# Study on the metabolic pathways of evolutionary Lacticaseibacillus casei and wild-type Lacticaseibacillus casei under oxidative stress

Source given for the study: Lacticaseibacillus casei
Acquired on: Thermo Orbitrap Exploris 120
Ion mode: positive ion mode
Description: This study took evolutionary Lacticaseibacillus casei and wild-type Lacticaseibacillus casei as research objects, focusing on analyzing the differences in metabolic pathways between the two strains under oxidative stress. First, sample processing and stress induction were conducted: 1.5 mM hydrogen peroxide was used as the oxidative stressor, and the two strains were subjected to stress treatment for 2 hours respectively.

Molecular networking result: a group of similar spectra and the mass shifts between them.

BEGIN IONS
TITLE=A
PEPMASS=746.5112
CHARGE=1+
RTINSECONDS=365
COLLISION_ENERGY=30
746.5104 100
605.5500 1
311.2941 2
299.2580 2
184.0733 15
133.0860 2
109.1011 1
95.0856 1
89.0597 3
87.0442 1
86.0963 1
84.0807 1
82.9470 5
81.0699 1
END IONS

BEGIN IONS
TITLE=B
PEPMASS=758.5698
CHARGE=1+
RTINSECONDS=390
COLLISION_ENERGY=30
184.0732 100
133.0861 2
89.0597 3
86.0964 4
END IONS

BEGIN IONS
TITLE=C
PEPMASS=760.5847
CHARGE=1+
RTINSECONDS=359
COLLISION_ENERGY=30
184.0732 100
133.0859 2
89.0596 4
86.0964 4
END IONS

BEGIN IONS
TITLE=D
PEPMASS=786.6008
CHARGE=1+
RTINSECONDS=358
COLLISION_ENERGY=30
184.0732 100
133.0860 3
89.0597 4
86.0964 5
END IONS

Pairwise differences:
C vs B: delta m/z 2.0150, +H2
D vs B: delta m/z 28.0310, +C2H4
D vs A: delta m/z 40.0895, +CH12O

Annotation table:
B: [M+H]+ of PC 34:2, C42H80NO8P (rule-based lipid annotation).
C: Level 3: PC 34:1 | C42H82NO8P | [M+H]+.
D: phosphatidylcholine; PC 36:2; C44H84NO8P; [M+H]+.
A: Level 4: C43H73NO7P+.
